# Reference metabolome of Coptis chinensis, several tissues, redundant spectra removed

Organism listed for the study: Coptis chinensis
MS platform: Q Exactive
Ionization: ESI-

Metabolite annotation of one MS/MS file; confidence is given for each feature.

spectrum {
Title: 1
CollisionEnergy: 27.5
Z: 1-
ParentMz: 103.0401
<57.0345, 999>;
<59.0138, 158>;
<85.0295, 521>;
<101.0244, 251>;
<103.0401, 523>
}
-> The ion is C4H7O3-. (p = 1.00).
Peaks:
57.0345 = C3H5O- (loss of CH2O2)
59.0138 = C2H3O2- (loss of C2H4O)
85.0295 = C4H5O2- (loss of H2O)
103.0401 = C4H7O3- (precursor)

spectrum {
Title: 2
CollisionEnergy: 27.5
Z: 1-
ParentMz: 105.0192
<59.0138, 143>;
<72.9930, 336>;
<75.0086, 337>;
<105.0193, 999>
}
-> The ion is C3H5O4-. (p = 1.00).
Peaks:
59.0138 = C2H3O2- (loss of CH2O2)
72.9930 = C2HO3- (loss of CH4O)
75.0086 = C2H3O3- (loss of CH2O)
105.0193 = C3H5O4- (precursor)

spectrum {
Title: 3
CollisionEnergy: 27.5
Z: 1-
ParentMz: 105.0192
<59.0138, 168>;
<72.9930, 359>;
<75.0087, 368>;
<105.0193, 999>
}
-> The ion is C3H5O4-. (p = 1.00).
Peaks:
59.0138 = C2H3O2- (loss of CH2O2)
72.9930 = C2HO3- (loss of CH4O)
75.0087 = C2H3O3- (loss of CH2O)
105.0193 = C3H5O4- (precursor)

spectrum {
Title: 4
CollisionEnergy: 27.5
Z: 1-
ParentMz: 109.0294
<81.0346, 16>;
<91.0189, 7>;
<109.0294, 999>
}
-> C6H5O2-; most likely C6H6O2 as [M-H]-. No structure assigned. (p = 0.96).
Ranked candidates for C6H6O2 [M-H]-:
Hydroquinone, Oc1ccc(O)cc1 0.16
Catechol, Oc1ccccc1O 0.11
3-hydroxycyclohexa-2,4-dien-1-one, O=C1C=C(O)C=CC1 (in silico) 0.03
not listed 0.70
Peaks:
81.0346 = C5H5O- (loss of CO)
109.0294 = C6H5O2- (precursor)

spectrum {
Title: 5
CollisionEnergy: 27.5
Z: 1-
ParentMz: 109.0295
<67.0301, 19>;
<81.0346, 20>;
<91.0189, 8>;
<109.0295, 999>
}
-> C6H5O2-; most likely C6H6O2 as [M-H]-. No structure assigned. (p = 0.96).
Ranked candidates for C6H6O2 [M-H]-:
Hydroquinone, Oc1ccc(O)cc1 0.15
Catechol, Oc1ccccc1O 0.08
4-methylidenepent-2-enedial, C=C(C=O)C=CC=O 0.05
2,4-Hexadienedial, O=CC=CC=CC=O 0.04
not listed 0.68
Peaks:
81.0346 = C5H5O- (loss of CO)
109.0295 = C6H5O2- (precursor)

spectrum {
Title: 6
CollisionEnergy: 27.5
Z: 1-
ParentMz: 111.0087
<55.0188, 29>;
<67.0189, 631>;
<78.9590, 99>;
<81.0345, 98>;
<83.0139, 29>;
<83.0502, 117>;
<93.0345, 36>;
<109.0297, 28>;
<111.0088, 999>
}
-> C5H3O3-; most likely C5H4O3 as [M-H]-. No structure assigned. (p = 0.95).
Ranked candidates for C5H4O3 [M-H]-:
O=C1C=CC(=CO)O1 (in silico) 0.14
3-hydroxy-2H-pyran-2-one, O=c1occcc1O 0.08
Citraconic anhydride, CC1=CC(=O)OC1=O 0.05
not listed 0.73
Peaks:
55.0188 = C3H3O- (loss of C2O2)
67.0189 = C4H3O- (loss of CO2)
83.0139 = C4H3O2- (loss of CO)
111.0088 = C5H3O3- (precursor)

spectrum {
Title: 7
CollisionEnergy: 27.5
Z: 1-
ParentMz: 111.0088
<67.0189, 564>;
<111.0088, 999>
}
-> C5H3O3-; most likely C5H4O3 as [M-H]-. No structure assigned. (p = 0.99).
Ranked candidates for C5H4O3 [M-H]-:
3-Furoic acid, O=C(O)c1ccoc1 0.37
5-oxo-2H-furan-3-carbaldehyde, O=CC1=CC(=O)OC1 0.10
Itaconic anhydride, C=C1CC(=O)OC1=O 0.08
not listed 0.45
Peaks:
67.0189 = C4H3O- (loss of CO2)
111.0088 = C5H3O3- (precursor)

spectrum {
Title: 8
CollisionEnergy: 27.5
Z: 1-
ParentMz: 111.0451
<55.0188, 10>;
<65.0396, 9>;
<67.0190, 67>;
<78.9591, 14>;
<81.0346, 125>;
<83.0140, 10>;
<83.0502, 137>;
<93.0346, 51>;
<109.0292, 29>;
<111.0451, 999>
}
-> The ion is C6H7O2-. (p = 1.00).
Peaks:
55.0188 = C3H3O- (loss of C3H4O)
65.0396 = C5H5- (loss of CH2O2)
67.0190 = C4H3O- (loss of C2H4O)
81.0346 = C5H5O- (loss of CH2O)
83.0140 = C4H3O2- (loss of C2H4)
83.0502 = C5H7O- (loss of CO)
93.0346 = C6H5O- (loss of H2O)
111.0451 = C6H7O2- (precursor)

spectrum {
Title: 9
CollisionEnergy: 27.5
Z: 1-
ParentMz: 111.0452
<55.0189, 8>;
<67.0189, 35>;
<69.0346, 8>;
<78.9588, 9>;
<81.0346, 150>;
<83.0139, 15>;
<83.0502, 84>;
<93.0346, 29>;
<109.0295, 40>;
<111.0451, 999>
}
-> The ion is C6H7O2-. (p = 1.00).
Peaks:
55.0189 = C3H3O- (loss of C3H4O)
67.0189 = C4H3O- (loss of C2H4O)
69.0346 = C4H5O- (loss of C2H2O)
81.0346 = C5H5O- (loss of CH2O)
83.0139 = C4H3O2- (loss of C2H4)
83.0502 = C5H7O- (loss of CO)
93.0346 = C6H5O- (loss of H2O)
111.0451 = C6H7O2- (precursor)

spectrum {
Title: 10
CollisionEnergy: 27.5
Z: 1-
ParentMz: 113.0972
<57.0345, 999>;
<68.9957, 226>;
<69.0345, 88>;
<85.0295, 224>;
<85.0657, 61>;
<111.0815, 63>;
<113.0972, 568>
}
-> C7H13O-; most likely C7H14O as [M-H]-. No structure assigned. Class: Organooxygen compounds. (p = 1.00).
Ranked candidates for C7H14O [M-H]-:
5-Methyl-2-hexanone, CC(=O)CCC(C)C 0.19
heptan-2-one, CCCCCC(C)=O 0.13
2-methylhexanal, CCCCC(C)C=O 0.08
4-methyl-2-hexanone, CCC(C)CC(C)=O 0.06
Heptanal, CCCCCCC=O 0.04
not listed 0.50
Peaks:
57.0345 = C3H5O- (loss of C4H8)
69.0345 = C4H5O- (loss of C3H8)
85.0657 = C5H9O- (loss of C2H4)
113.0972 = C7H13O- (precursor)

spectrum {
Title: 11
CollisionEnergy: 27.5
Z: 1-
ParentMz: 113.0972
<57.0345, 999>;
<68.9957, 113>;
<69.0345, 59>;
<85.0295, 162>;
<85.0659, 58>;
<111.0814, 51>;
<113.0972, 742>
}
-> C7H13O-; most likely C7H14O as [M-H]-. No structure assigned. Class: Organooxygen compounds. (p = 1.00).
Ranked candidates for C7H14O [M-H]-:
5-Methyl-2-hexanone, CC(=O)CCC(C)C 0.19
heptan-2-one, CCCCCC(C)=O 0.13
2-methylhexanal, CCCCC(C)C=O 0.08
4-methyl-2-hexanone, CCC(C)CC(C)=O 0.06
Heptanal, CCCCCCC=O 0.04
not listed 0.50
Peaks:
57.0345 = C3H5O- (loss of C4H8)
69.0345 = C4H5O- (loss of C3H8)
85.0659 = C5H9O- (loss of C2H4)
113.0972 = C7H13O- (precursor)

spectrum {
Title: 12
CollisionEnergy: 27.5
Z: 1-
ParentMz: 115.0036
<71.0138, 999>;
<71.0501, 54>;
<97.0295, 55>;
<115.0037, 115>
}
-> C4H3O4-; most likely C4H4O4 as [M-H]-. No structure assigned. (p = 0.96).
Ranked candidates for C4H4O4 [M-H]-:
Fumaric acid, O=C(O)C=CC(=O)O 0.16
3-hydroxy-4-oxobut-2-enoic acid, O=CC(O)=CC(=O)O 0.04
not listed 0.80
Peaks:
71.0138 = C3H3O2- (loss of CO2)
115.0037 = C4H3O4- (precursor)
